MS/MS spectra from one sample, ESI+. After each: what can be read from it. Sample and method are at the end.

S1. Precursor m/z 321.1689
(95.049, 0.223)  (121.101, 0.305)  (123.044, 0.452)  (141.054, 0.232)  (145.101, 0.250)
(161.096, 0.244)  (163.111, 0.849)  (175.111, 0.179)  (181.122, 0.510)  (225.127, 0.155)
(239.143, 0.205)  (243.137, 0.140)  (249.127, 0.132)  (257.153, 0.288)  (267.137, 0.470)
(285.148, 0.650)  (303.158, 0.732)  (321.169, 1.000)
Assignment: The ion is C18H25O5+. (p = 1.00). It comes off at 4.5 min.
Peaks: 95.049 C6H7O+ | 123.044 C7H7O2+ | 141.054 C7H9O3+ | 145.101 C11H13+ | 161.096 C11H13O+ | 163.111 C11H15O+ | 175.111 C12H15O+ | 181.122 C11H17O2+ | 225.127 C16H17O+ | 239.143 C17H19O+ | 243.137 C16H19O2+ | 249.127 C18H17O+ | 257.153 C17H21O2+ | 267.137 C18H19O2+ | 285.148 C18H21O3+ | 303.158 C18H23O4+ | 321.169 precursor

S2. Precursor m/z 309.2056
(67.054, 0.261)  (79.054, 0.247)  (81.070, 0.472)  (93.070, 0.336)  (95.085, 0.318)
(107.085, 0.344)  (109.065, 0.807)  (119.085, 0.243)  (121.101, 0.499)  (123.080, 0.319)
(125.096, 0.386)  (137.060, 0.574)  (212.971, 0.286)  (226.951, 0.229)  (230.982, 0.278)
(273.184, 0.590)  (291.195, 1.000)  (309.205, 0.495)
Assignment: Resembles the [M+H-2H2O]+ spectrum of FA 18:2;O3 (m/z 293.2111); the precursor differs by +O. That gives C18H29O4+. The formula is firmer than the structure. It comes off at 4.4 min.
Peaks: 67.054 C5H7+ | 79.054 C6H7+ | 81.070 C6H9+ | 93.070 C7H9+ | 95.085 C7H11+ | 107.085 C8H11+ | 109.065 C7H9O+ | 119.085 C9H11+ | 123.080 C8H11O+ | 125.096 C8H13O+ | 137.060 C8H9O2+ | 273.184 C18H25O2+ | 291.195 C18H27O3+ | 309.205 precursor

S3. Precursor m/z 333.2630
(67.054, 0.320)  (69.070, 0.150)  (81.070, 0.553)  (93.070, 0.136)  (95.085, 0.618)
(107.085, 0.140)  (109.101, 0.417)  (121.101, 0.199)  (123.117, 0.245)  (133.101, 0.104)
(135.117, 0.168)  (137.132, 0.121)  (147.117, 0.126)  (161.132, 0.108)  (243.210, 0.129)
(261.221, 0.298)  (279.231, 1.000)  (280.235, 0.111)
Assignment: C18H37O5+; most likely C18H36O5 as [M+H]+. No structure assigned. (p = 0.97). It comes off at 4.6 min.
Chance of each structure for C18H36O5 [M+H]+: CCCCCC(O)C(O)CC(O)CCCCCCCCC(=O)O (in silico) (0.05) | 9,10,13-trihydroxystearic acid, CCCCCC(O)CCC(O)C(O)CCCCCCCC(=O)O (0.04) | 9,12,13-trihydroxyoctadecanoic acid, CCCCCC(O)C(O)CCC(O)CCCCCCCC(=O)O (in silico) (0.03) | not listed (0.88)
Peaks: 67.054 C5H7+ | 69.070 C5H9+ | 81.070 C6H9+ | 93.070 C7H9+ | 95.085 C7H11+ | 107.085 C8H11+ | 109.101 C8H13+ | 123.117 C9H15+ | 133.101 C10H13+ | 135.117 C10H15+ | 137.132 C10H17+ | 147.117 C11H15+ | 161.132 C12H17+ | 243.210 C18H27+ | 261.221 C18H29O+ | 279.231 C18H31O2+

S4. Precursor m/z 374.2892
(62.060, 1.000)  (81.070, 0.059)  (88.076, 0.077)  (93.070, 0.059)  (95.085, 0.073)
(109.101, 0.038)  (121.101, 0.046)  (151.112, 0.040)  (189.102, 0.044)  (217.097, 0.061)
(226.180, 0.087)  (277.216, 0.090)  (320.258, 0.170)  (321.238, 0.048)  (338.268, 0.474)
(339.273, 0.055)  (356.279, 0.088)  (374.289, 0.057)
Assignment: C20H40NO5+; most likely C20H39NO5 as [M+H]+. No structure assigned. (p = 0.97). It comes off at 4.3 min.
Peaks: 62.060 C2H8NO+ | 81.070 C6H9+ | 88.076 C4H10NO+ | 93.070 C7H9+ | 95.085 C7H11+ | 226.180 C13H24NO2+ | 277.216 C18H29O2+ | 320.258 C20H34NO2+ | 338.268 C20H36NO3+ | 356.279 C20H38NO4+ | 374.289 precursor

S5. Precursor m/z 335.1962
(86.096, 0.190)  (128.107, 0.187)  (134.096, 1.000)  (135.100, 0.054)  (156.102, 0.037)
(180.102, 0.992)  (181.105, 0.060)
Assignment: C18H27N2O4+; most likely C18H26N2O4 as [M+H]+. No structure assigned. Class: Carboxylic acids and derivatives. (p = 1.00). It comes off at 4.4 min.
Chance of each structure for C18H26N2O4 [M+H]+: Simplicilliumtide H, CCC(C)C(NC(C)=O)C(=O)N(C)C(Cc1ccccc1)C(=O)O (0.24) | CC(=O)NC(CC(C)C)C(=O)N(C)C(Cc1ccccc1)C(=O)O (in silico) (0.06) | not listed (0.70)
Peaks: 86.096 C5H12N+ | 128.107 C7H14NO+ | 134.096 C9H12N+ | 180.102 C10H14NO2+

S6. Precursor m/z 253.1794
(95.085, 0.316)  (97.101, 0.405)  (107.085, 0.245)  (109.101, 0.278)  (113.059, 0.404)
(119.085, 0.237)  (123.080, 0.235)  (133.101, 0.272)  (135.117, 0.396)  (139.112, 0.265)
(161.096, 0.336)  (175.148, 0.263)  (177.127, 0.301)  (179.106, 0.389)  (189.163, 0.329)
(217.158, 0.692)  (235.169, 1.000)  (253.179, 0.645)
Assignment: C15H25O3+; most likely C15H24O3 as [M+H]+. No structure assigned. (p = 0.91). It comes off at 4.2 min.
Peaks: 95.085 C7H11+ | 97.101 C7H13+ | 107.085 C8H11+ | 109.101 C8H13+ | 113.059 C6H9O2+ | 119.085 C9H11+ | 123.080 C8H11O+ | 133.101 C10H13+ | 135.117 C10H15+ | 139.112 C9H15O+ | 175.148 C13H19+ | 177.127 C12H17O+ | 179.106 C11H15O2+ | 189.163 C14H21+ | 217.158 C15H21O+ | 235.169 C15H23O2+ | 253.179 precursor

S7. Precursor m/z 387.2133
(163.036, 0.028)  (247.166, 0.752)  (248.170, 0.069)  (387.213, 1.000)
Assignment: C21H32NaO5+; most likely C21H32O5 as [M+Na]+. No structure assigned. (p = 0.98). It comes off at 4.5 min.
Chance of each structure for C21H32O5 [M+Na]+: Talarolutin B, CC1CC(=O)C2=C(O1)OC1(C)CCC3C(C)(C)C(O)CC(O)C3(C)C1C2 (0.22) | Tricycloalternarene 6a, CC(CCC(O)C(C)(C)O)C1=CCC2(C)OC3=C(CC12)C(=O)CCC3O (0.11) | Tricycloalternarene E, CC(CO)CCCC(C)C1=CCC2(C)OC3=C(CC12O)C(=O)C(O)CC3 (0.11) | Tricycloalternarene 6b, CC(CCC(O)C(C)(C)O)C1=CCC2(C)OC3=C(CC12)C(=O)C(O)CC3 (0.08) | not listed (0.48)
Peaks: 247.166 C14H24NaO2+ | 387.213 precursor

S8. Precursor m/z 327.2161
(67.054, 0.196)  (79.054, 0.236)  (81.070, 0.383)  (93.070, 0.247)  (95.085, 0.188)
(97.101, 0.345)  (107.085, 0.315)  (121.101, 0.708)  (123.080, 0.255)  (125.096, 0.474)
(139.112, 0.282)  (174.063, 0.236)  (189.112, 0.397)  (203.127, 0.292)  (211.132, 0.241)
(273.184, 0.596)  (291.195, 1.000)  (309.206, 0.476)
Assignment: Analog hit: FA 18:2;O3 | [M+H-H2O]+ | delta +15.9949 | +O. Ion formula C18H31O5+. The link is tentative. It comes off at 4.3 min.
Peaks: 67.054 C5H7+ | 79.054 C6H7+ | 81.070 C6H9+ | 93.070 C7H9+ | 95.085 C7H11+ | 97.101 C7H13+ | 107.085 C8H11+ | 123.080 C8H11O+ | 125.096 C8H13O+ | 139.112 C9H15O+ | 211.132 C12H19O3+ | 273.184 C18H25O2+ | 291.195 C18H27O3+ | 309.206 C18H29O4+

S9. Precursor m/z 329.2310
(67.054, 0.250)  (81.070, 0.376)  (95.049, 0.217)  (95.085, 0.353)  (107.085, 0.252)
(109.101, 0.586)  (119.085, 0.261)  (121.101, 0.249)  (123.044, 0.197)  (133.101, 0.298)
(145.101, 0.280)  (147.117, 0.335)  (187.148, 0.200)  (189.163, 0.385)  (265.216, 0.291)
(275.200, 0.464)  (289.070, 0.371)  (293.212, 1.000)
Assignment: The ion is C18H33O5+. (p = 1.00). It comes off at 4.5 min.
Peaks: 67.054 C5H7+ | 81.070 C6H9+ | 95.049 C6H7O+ | 95.085 C7H11+ | 107.085 C8H11+ | 109.101 C8H13+ | 119.085 C9H11+ | 123.044 C7H7O2+ | 133.101 C10H13+ | 145.101 C11H13+ | 147.117 C11H15+ | 265.216 C17H29O2+ | 275.200 C18H27O2+ | 293.212 C18H29O3+

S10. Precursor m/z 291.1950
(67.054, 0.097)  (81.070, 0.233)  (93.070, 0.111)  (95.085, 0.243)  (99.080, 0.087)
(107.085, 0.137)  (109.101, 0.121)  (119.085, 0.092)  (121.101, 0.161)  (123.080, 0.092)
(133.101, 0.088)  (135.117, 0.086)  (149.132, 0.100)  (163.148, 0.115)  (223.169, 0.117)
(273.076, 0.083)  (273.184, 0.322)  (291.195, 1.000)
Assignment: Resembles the [M+H-2H2O]+ spectrum of FA 18:2;O3 (m/z 293.2111); the precursor differs by -H2. Ion formula C18H27O3+. The formula is firmer than the structure. Possibly an in-source product of S8. It comes off at 4.4 min.
Peaks: 67.054 C5H7+ | 81.070 C6H9+ | 93.070 C7H9+ | 95.085 C7H11+ | 107.085 C8H11+ | 109.101 C8H13+ | 119.085 C9H11+ | 123.080 C8H11O+ | 133.101 C10H13+ | 135.117 C10H15+ | 149.132 C11H17+ | 273.184 C18H25O2+ | 291.195 precursor

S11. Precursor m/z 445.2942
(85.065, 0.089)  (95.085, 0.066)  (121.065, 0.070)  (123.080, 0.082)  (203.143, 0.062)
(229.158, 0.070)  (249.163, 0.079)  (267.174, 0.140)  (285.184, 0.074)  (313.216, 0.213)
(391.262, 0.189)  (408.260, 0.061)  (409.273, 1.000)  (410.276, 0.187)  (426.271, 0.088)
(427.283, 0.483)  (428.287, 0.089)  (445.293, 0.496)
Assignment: The ion is C27H41O5+. (p = 1.00). It comes off at 4.6 min.
Peaks: 85.065 C5H9O+ | 95.085 C7H11+ | 121.065 C8H9O+ | 123.080 C8H11O+ | 203.143 C14H19O+ | 229.158 C16H21O+ | 267.174 C19H23O+ | 285.184 C19H25O2+ | 313.216 C21H29O2+ | 391.262 C27H35O2+ | 409.273 C27H37O3+ | 427.283 C27H39O4+ | 445.293 precursor

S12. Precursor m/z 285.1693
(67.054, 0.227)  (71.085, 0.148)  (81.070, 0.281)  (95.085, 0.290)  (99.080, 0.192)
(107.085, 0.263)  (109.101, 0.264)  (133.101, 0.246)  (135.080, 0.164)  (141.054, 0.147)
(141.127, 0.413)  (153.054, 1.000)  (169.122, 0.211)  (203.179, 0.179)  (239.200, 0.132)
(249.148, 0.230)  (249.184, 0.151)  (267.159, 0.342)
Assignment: The ion is C15H25O5+. (p = 0.98). It comes off at 4.4 min.
Peaks: 67.054 C5H7+ | 71.085 C5H11+ | 81.070 C6H9+ | 95.085 C7H11+ | 99.080 C6H11O+ | 107.085 C8H11+ | 109.101 C8H13+ | 133.101 C10H13+ | 135.080 C9H11O+ | 141.054 C7H9O3+ | 141.127 C9H17O+ | 153.054 C8H9O3+ | 169.122 C10H17O2+ | 249.148 C15H21O3+ | 267.159 C15H23O4+

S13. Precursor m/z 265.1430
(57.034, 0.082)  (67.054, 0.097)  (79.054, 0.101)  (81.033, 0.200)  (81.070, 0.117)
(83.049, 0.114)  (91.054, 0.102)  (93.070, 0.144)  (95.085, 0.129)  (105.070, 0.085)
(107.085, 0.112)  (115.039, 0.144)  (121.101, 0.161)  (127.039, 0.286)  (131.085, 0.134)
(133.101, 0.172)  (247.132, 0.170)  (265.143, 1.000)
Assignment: The ion is C15H21O4+. (p = 1.00). It comes off at 4.6 min.
Peaks: 57.034 C3H5O+ | 67.054 C5H7+ | 79.054 C6H7+ | 81.033 C5H5O+ | 81.070 C6H9+ | 83.049 C5H7O+ | 91.054 C7H7+ | 93.070 C7H9+ | 95.085 C7H11+ | 105.070 C8H9+ | 107.085 C8H11+ | 115.039 C5H7O3+ | 127.039 C6H7O3+ | 131.085 C10H11+ | 133.101 C10H13+ | 247.132 C15H19O3+ | 265.143 precursor

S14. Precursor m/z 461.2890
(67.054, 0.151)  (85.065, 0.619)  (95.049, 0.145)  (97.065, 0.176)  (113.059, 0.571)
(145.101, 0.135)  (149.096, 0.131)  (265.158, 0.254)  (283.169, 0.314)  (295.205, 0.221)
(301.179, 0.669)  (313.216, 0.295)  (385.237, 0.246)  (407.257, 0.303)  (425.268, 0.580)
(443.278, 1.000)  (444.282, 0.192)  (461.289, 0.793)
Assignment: The ion is C27H41O6+. (p = 1.00). It comes off at 4.4 min.
Peaks: 67.054 C5H7+ | 85.065 C5H9O+ | 95.049 C6H7O+ | 97.065 C6H9O+ | 113.059 C6H9O2+ | 145.101 C11H13+ | 149.096 C10H13O+ | 283.169 C19H23O2+ | 295.205 C21H27O+ | 301.179 C19H25O3+ | 313.216 C21H29O2+ | 385.237 C24H33O4+ | 407.257 C27H35O3+ | 425.268 C27H37O4+ | 443.278 C27H39O5+ | 461.289 precursor

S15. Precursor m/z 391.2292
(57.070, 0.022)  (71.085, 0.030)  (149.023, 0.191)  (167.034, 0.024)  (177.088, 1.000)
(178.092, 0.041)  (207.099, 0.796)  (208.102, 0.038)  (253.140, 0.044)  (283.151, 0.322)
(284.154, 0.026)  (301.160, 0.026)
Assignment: Neutral formula C15H30N6O6 ([M+H]+); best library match Hexa(methoxymethyl)melamine, SMILES COCN(COC)c1nc(N(COC)COC)nc(N(COC)COC)n1. It comes off at 4.4 min.
Peaks: 177.088 C7H9N6+ | 207.099 C8H11N6O+

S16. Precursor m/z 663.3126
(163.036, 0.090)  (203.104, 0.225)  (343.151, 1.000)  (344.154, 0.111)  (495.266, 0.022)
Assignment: The ion is C36H48NaO10+. (p = 0.92). It comes off at 4.5 min.
Peaks: 163.036 C7H8NaO3+ | 203.104 C11H16NaO2+ | 343.151 C18H24NaO5+

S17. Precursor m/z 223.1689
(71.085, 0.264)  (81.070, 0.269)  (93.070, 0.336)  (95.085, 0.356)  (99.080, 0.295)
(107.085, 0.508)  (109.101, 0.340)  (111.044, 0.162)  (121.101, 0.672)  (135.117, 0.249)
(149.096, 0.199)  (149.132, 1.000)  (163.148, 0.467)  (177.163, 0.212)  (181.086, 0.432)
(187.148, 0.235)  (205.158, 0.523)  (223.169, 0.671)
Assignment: The ion is C14H23O2+. (p = 1.00). It comes off at 4.3 min.
Peaks: 71.085 C5H11+ | 81.070 C6H9+ | 93.070 C7H9+ | 95.085 C7H11+ | 99.080 C6H11O+ | 107.085 C8H11+ | 109.101 C8H13+ | 111.044 C6H7O2+ | 135.117 C10H15+ | 149.096 C10H13O+ | 149.132 C11H17+ | 163.148 C12H19+ | 177.163 C13H21+ | 187.148 C14H19+ | 205.158 C14H21O+ | 223.169 precursor

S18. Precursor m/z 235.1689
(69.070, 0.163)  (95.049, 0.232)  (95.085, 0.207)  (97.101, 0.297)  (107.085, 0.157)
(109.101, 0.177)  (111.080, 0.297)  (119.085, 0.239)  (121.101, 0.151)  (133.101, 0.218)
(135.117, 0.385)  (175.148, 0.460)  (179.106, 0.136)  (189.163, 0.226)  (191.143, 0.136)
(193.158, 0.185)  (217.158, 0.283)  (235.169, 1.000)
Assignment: The ion is C15H23O2+. (p = 1.00). It comes off at 4.2 min.
Peaks: 69.070 C5H9+ | 95.049 C6H7O+ | 95.085 C7H11+ | 97.101 C7H13+ | 107.085 C8H11+ | 109.101 C8H13+ | 111.080 C7H11O+ | 119.085 C9H11+ | 133.101 C10H13+ | 135.117 C10H15+ | 175.148 C13H19+ | 179.106 C11H15O2+ | 189.163 C14H21+ | 191.143 C13H19O+ | 193.158 C13H21O+ | 217.158 C15H21O+ | 235.169 precursor

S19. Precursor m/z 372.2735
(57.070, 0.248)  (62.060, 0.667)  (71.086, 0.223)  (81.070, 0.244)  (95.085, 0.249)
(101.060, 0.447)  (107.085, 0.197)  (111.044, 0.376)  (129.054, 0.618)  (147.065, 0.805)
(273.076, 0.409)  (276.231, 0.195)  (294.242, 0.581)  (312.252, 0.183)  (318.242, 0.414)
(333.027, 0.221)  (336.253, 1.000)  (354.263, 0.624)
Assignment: C20H38NO5+; most likely C20H37NO5 as [M+H]+. No structure assigned. (p = 0.82). It comes off at 4.5 min.
Peaks: 57.070 C4H9+ | 62.060 C2H8NO+ | 71.086 C5H11+ | 81.070 C6H9+ | 95.085 C7H11+ | 101.060 C5H9O2+ | 107.085 C8H11+ | 111.044 C6H7O2+ | 129.054 C6H9O3+ | 147.065 C6H11O4+ | 276.231 C18H30NO+ | 294.242 C18H32NO2+ | 312.252 C18H34NO3+ | 318.242 C20H32NO2+ | 336.253 C20H34NO3+ | 354.263 C20H36NO4+

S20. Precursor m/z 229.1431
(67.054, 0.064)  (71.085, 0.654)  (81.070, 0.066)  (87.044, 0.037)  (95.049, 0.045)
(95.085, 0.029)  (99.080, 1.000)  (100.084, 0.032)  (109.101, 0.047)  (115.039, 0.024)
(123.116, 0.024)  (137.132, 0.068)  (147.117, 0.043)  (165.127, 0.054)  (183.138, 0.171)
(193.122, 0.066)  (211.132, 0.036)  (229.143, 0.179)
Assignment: C12H21O4+; most likely C12H20O4 as [M+H]+. No structure assigned. (p = 0.84). It comes off at 4.4 min.
Peaks: 67.054 C5H7+ | 71.085 C5H11+ | 81.070 C6H9+ | 95.049 C6H7O+ | 99.080 C6H11O+ | 109.101 C8H13+ | 137.132 C10H17+ | 147.117 C11H15+ | 165.127 C11H17O+ | 183.138 C11H19O2+ | 193.122 C12H17O2+ | 229.143 precursor

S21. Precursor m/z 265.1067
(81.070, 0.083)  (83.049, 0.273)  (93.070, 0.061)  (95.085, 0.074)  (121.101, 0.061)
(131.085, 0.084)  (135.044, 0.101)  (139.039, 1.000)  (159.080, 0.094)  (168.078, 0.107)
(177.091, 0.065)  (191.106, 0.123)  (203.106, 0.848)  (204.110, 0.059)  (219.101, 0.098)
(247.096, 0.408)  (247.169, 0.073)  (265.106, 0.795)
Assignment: The ion is C14H17O5+. (p = 1.00). It comes off at 4.4 min.
Peaks: 81.070 C6H9+ | 83.049 C5H7O+ | 93.070 C7H9+ | 95.085 C7H11+ | 131.085 C10H11+ | 135.044 C8H7O2+ | 139.039 C7H7O3+ | 159.080 C11H11O+ | 168.078 C9H12O3+• | 177.091 C11H13O2+ | 191.106 C12H15O2+ | 203.106 C13H15O2+ | 219.101 C13H15O3+ | 247.096 C14H15O4+ | 265.106 precursor

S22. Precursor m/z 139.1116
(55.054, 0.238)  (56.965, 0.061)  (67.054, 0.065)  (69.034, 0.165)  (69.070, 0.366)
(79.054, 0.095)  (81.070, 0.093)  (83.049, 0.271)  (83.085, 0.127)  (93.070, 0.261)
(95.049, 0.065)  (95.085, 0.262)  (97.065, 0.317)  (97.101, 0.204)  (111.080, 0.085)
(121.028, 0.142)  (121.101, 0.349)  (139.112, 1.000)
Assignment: The ion is C9H15O+. (p = 1.00). It comes off at 4.2 min.
Peaks: 55.054 C4H7+ | 67.054 C5H7+ | 69.034 C4H5O+ | 69.070 C5H9+ | 79.054 C6H7+ | 81.070 C6H9+ | 83.049 C5H7O+ | 83.085 C6H11+ | 93.070 C7H9+ | 95.049 C6H7O+ | 95.085 C7H11+ | 97.065 C6H9O+ | 97.101 C7H13+ | 111.080 C7H11O+ | 139.112 precursor

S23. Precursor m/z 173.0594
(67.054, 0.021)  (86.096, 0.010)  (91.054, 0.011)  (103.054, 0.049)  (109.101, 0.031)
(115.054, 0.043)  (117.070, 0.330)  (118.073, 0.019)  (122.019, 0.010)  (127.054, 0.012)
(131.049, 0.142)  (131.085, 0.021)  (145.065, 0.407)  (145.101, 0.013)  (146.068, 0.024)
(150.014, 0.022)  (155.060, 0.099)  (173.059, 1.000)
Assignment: The ion is C11H9O2+. (p = 1.00). It comes off at 4.3 min.
Peaks: 103.054 C8H7+ | 115.054 C9H7+ | 117.070 C9H9+ | 131.049 C9H7O+ | 145.065 C10H9O+ | 173.059 precursor

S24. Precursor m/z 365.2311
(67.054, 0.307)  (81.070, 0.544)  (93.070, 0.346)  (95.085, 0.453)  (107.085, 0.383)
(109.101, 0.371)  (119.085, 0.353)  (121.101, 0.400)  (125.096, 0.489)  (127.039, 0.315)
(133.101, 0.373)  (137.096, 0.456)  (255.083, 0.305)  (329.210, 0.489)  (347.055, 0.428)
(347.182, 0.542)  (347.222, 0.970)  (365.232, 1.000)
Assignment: The ion is C21H33O5+. (p = 0.97). It comes off at 4.4 min.
Peaks: 67.054 C5H7+ | 81.070 C6H9+ | 93.070 C7H9+ | 95.085 C7H11+ | 107.085 C8H11+ | 109.101 C8H13+ | 119.085 C9H11+ | 125.096 C8H13O+ | 127.039 C6H7O3+ | 133.101 C10H13+ | 137.096 C9H13O+ | 329.210 C21H29O3+ | 347.222 C21H31O4+ | 365.232 precursor

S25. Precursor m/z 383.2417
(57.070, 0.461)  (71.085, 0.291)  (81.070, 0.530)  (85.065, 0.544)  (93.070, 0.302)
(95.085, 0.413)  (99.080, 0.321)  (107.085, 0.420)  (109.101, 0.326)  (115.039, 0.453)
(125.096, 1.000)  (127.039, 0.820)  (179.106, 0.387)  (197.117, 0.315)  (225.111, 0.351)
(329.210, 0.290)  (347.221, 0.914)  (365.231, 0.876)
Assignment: The ion is C21H35O6+. (p = 0.94). It comes off at 4.6 min.
Peaks: 57.070 C4H9+ | 71.085 C5H11+ | 81.070 C6H9+ | 85.065 C5H9O+ | 93.070 C7H9+ | 95.085 C7H11+ | 99.080 C6H11O+ | 107.085 C8H11+ | 109.101 C8H13+ | 115.039 C5H7O3+ | 125.096 C8H13O+ | 127.039 C6H7O3+ | 179.106 C11H15O2+ | 197.117 C11H17O3+ | 225.111 C12H17O4+ | 329.210 C21H29O3+ | 347.221 C21H31O4+ | 365.231 C21H33O5+

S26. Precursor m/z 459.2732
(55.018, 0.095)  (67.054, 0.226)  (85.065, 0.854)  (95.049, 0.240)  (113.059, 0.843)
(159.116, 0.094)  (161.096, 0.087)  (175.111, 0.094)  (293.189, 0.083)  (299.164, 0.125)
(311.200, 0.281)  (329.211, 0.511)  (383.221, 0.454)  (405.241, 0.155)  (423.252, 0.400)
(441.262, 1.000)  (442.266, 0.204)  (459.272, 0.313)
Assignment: The ion is C27H39O6+. (p = 1.00). It comes off at 4.5 min.
Peaks: 55.018 C3H3O+ | 67.054 C5H7+ | 85.065 C5H9O+ | 95.049 C6H7O+ | 113.059 C6H9O2+ | 159.116 C12H15+ | 161.096 C11H13O+ | 175.111 C12H15O+ | 293.189 C21H25O+ | 299.164 C19H23O3+ | 311.200 C21H27O2+ | 329.211 C21H29O3+ | 383.221 C24H31O4+ | 405.241 C27H33O3+ | 423.252 C27H35O4+ | 441.262 C27H37O5+ | 459.272 precursor

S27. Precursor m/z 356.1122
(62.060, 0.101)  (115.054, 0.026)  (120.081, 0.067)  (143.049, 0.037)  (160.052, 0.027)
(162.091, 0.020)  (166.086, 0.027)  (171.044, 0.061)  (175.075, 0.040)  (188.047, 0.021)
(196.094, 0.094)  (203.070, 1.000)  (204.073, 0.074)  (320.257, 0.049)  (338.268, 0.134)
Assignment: C19H18NO6+; most likely C19H17NO6 as [M+H]+. No structure assigned. Class: Benzene and substituted derivatives. (p = 0.93). It comes off at 4.4 min.
Chance of each structure for C19H17NO6 [M+H]+: COc1cc(C=CC=CC(=O)Nc2ccc(O)cc2C(=O)O)ccc1O (0.27) | not listed (0.73)
Peaks: 62.060 C2H8NO+ | 120.081 C8H10N+ | 171.044 C11H7O2+ | 203.070 C12H11O3+

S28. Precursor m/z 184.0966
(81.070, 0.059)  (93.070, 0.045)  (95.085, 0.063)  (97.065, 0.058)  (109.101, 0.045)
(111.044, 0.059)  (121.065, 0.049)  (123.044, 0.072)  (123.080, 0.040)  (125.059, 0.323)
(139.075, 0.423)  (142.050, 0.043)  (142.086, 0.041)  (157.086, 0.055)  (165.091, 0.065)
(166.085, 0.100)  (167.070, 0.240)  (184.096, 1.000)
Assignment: The ion is C9H14NO3+. (p = 1.00). It comes off at 4.5 min.
Peaks: 81.070 C6H9+ | 93.070 C7H9+ | 95.085 C7H11+ | 97.065 C6H9O+ | 109.101 C8H13+ | 111.044 C6H7O2+ | 121.065 C8H9O+ | 123.044 C7H7O2+ | 123.080 C8H11O+ | 125.059 C7H9O2+ | 139.075 C8H11O2+ | 142.050 C6H8NO3+ | 142.086 C7H12NO2+ | 157.086 C8H13O3+ | 166.085 C9H12NO2+ | 167.070 C9H11O3+ | 184.096 precursor

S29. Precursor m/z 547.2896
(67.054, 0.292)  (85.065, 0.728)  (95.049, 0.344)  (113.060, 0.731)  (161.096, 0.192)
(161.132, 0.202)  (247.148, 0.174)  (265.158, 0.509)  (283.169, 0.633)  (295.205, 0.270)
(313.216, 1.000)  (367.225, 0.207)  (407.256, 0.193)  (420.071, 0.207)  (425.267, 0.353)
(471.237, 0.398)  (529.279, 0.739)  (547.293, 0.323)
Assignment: The ion is C30H43O9+. (p = 0.93). It comes off at 4.3 min.
Peaks: 67.054 C5H7+ | 85.065 C5H9O+ | 95.049 C6H7O+ | 113.060 C6H9O2+ | 161.096 C11H13O+ | 161.132 C12H17+ | 247.148 C19H19+ | 265.158 C19H21O+ | 283.169 C19H23O2+ | 295.205 C21H27O+ | 313.216 C21H29O2+ | 367.225 C24H31O3+ | 407.256 C27H35O3+ | 425.267 C27H37O4+ | 471.237 C27H35O7+ | 529.279 C30H41O8+ | 547.293 precursor

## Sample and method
Organism or sample type: Alternaria
Acquired on: Q Exactive
Study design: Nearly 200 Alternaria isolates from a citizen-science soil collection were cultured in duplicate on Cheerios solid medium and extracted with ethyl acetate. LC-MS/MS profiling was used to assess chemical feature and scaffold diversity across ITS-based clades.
Time: 3 weeks
Material: fungal culture extract
Extract: ethyl acetate
Method: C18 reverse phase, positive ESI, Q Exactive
Study: Chemical and Genetic Fungal Diversity
Tags: LCMS, ALTERNARIA
